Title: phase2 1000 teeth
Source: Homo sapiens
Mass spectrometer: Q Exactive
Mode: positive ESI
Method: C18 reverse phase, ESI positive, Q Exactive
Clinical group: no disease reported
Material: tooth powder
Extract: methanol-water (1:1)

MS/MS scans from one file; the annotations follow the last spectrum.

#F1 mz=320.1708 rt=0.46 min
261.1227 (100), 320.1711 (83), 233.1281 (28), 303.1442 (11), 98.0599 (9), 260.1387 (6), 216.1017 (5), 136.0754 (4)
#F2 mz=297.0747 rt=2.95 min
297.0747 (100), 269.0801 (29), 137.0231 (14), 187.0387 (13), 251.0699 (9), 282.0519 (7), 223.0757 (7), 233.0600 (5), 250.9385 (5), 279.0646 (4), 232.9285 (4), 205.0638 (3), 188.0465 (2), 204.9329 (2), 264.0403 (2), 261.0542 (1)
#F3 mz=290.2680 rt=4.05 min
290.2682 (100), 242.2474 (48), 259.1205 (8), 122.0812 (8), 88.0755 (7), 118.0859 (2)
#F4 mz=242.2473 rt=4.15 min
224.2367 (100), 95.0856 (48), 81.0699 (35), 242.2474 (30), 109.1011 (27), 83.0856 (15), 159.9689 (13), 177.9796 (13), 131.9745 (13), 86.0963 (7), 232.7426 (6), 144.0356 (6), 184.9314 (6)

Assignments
F1 (320.1708): C15H22N5O3+; most likely C15H21N5O3 as [M+H]+. No structure assigned.
Annotated peaks: 320.1711 C15H22N5O3+ (precursor); 303.1442 C15H19N4O3+ (loss of NH3); 261.1227 C14H17N2O3+ (loss of CH5N3); 260.1387 C14H18N3O2+ (loss of CH4N2O); 233.1281 C13H17N2O2+ (loss of C2H5N3O); 216.1017 C13H14NO2+ (loss of C2H8N4O); 136.0754 C8H10NO+ (loss of C7H12N4O2); 98.0599 C5H8NO+
Chance of each structure for C15H21N5O3 [M+H]+: N=C(N)NCCCC1NC(=O)C(Cc2ccc(O)cc2)NC1=O (0.50); not listed (0.50)
F2 (297.0747): Tentative composition C17H13O5+.
Annotated peaks: 297.0747 C17H13O5+ (precursor); 282.0519 C16H10O5+•; 279.0646 C17H11O4+ (loss of H2O); 269.0801 C16H13O4+ (loss of CO); 261.0542 C17H9O3+ (loss of 2 H2O); 251.0699 C16H11O3+ (loss of CH2O2); 233.0600 C16H9O2+ (loss of CH2O2 + H2O); 223.0757 C15H11O2+ (loss of C2H2O3); 205.0638 C15H9O+ (loss of C2H4O4); 187.0387 C11H7O3+ (loss of C6H6O2); 137.0231 C7H5O3+ (loss of C10H8O2)
F3 (290.2680): C16H36NO3+; most likely C16H35NO3 as [M+H]+. No structure assigned. Class: Organonitrogen compounds.
Annotated peaks: 290.2682 C16H36NO3+ (precursor); 242.2474 C15H32NO+ (loss of CH4O2); 122.0812 C4H12NO3+ (loss of C12H24); 118.0859 C5H12NO2+ (loss of C11H24O); 88.0755 C4H10NO+
Chance of each structure for C16H35NO3 [M+H]+: N,N-bis(2-hydroxyethyl)dodecan-1-amine oxide, CCCCCCCCCCCC[N+]([O-])(CCO)CCO (0.46); not listed (0.54)
F4 (242.2473): C15H32NO+; most likely C15H31NO as [M+H]+. No structure assigned.
Annotated peaks: 242.2474 C15H32NO+ (precursor); 224.2367 C15H30N+ (loss of H2O); 109.1011 C8H13+ (loss of C7H19NO); 95.0856 C7H11+ (loss of C8H21NO); 86.0963 C5H12N+ (loss of C10H20O); 83.0856 C6H11+ (loss of C9H21NO); 81.0699 C6H9+ (loss of C9H23NO)
Chance of each structure for C15H31NO [M+H]+: CCCCCCCCCCC=CCC(O)CN (in silico) (0.13); not listed (0.87)
